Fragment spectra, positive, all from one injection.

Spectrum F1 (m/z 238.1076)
• 84.961 (7)
• 103.054 (22) <C8H7+ (loss of C4H9NO4)>
• 105.070 (13) <C8H9+ (loss of C4H7NO4)>
• 117.057 (11) <C8H7N+•>
• 120.081 (100) <C8H10N+ (loss of C4H6O4)>
• 130.062 (15)
• 132.080 (74) <C9H10N+ (loss of C3H6O4)>
• 133.084 (12)
• 136.085 (8)
• 149.023 (8) <C8H5O3+ (loss of C4H11NO)>
• 150.901 (7)
• 166.088 (17)
• 167.029 (9)
• 204.960 (7)
Ion C12H16NO4+, likely [M+H]+ of C12H15NO4; structure open. Retention time: 119 s.
Possible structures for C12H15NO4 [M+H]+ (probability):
  2-[(2-methoxyacetyl)amino]-3-phenylpropanoic acid, COCC(=O)NC(Cc1ccccc1)C(=O)O (13%)
  N-lactoyl-phenylalanine, CC(O)C(=O)NC(Cc1ccccc1)C(=O)O (6%)
  other (81%)

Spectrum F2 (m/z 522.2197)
• 86.060 (48) <C4H8NO+>
• 86.097 (12) <C5H12N+>
• 110.072 (9)
• 120.081 (21) <C8H10N+>
• 129.102 (14) <C6H13N2O+>
• 143.082 (31) <C6H11N2O2+>
• 171.077 (45) <C7H11N2O3+>
• 172.081 (10)
• 177.101 (16) <C10H13N2O+>
• 205.082 (17) <C7H13N2O5+>
• 245.113 (10) <C10H17N2O5+>
• 318.130 (100) <C12H20N3O7+>
• 319.133 (12)
• 342.168 (8)
Ion C23H32N5O9+, likely [M+H]+ of C23H31N5O9; structure open. Retention time: 140 s.
Possible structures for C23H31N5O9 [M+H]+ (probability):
  NCC(=O)NC(Cc1ccccc1)C(=O)N1CC(O)CC1C(=O)NCC(=O)NC(CCC(=O)O)C(=O)O (in silico) (20%)
  other (80%)

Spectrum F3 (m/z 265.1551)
• 84.080 (8) <C5H10N+ (loss of C9H11NO3)>
• 91.054 (6) <C7H7+ (loss of C7H14N2O3)>
• 103.056 (9)
• 104.054 (5)
• 116.071 (14) <C5H10NO2+ (loss of C9H11NO)>
• 120.081 (100) <C8H10N+ (loss of C6H11NO3)>
• 130.066 (6)
• 134.092 (5)
• 146.062 (6)
• 157.077 (5)
• 166.085 (20) <C9H12NO2+ (loss of C5H9NO)>
• 175.086 (10) <C10H11N2O+ (loss of C4H10O2)>
• 186.089 (5)
• 248.064 (4)
Ion C14H21N2O3+, likely [M+H]+ of C14H20N2O3; structure open. Retention time: 145 s.

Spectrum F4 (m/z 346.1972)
• 84.045 (32) <C4H6NO+>
• 84.081 (69) <C5H10N+>
• 86.061 (26)
• 86.096 (100) <C5H12N+>
• 88.040 (37)
• 129.102 (29) <C6H13N2O+>
• 132.102 (69) <C6H14NO2+>
• 141.100 (37)
• 166.088 (32)
• 169.097 (40) <C8H13N2O2+ (loss of C7H15NO4)>
• 187.108 (80) <C8H15N2O3+ (loss of C7H13NO3)>
• 201.123 (74) <C9H17N2O3+ (loss of C6H11NO3)>
• 212.090 (36)
• 229.117 (32) <C10H17N2O4+ (loss of C5H11NO2)>
Ion C15H28N3O6+, likely [M+H]+ of C15H27N3O6; structure open. Retention time: 145 s.

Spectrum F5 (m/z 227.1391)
• 86.060 (100) <C4H8NO+ (loss of C7H11NO2)>
• 86.097 (57) <C5H12N+ (loss of C6H7NO3)>
• 111.093 (7)
• 114.056 (28)
• 114.091 (27) <C6H12NO+ (loss of C5H7NO2)>
• 124.112 (16) <C8H14N+ (loss of C3H5NO3)>
• 125.071 (9)
• 136.112 (27) <C9H14N+ (loss of C2H5NO3)>
• 153.138 (26) <C9H17N2+ (loss of C2H2O3)>
• 170.067 (11) <C7H10N2O3+•>
• 181.133 (22) <C10H17N2O+ (loss of CH2O2)>
• 199.144 (24) <C10H19N2O2+ (loss of CO)>
• 212.037 (14)
• 227.139 (70) <C11H19N2O3+ precursor>
[M+H]+ of C11H18N2O3. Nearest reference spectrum cyclo(L-Leu-L-4-Hyp), C1(=O)NC(CC(C)C)C(=O)N2CC(O)CC12; the fit is partial, so an isomer is as likely. Retention time: 147 s.

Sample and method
MS platform: maXis
Study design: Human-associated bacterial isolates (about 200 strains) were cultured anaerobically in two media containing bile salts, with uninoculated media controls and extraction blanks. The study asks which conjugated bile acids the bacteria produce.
Strain: Propionibacterium acnes HL082PA2
Time: 72 h anaerobic incubation
Medium: fecal culture medium with bile salts
Method: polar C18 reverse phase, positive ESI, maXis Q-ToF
Run type: medium control
Extract: methanol
Dataset: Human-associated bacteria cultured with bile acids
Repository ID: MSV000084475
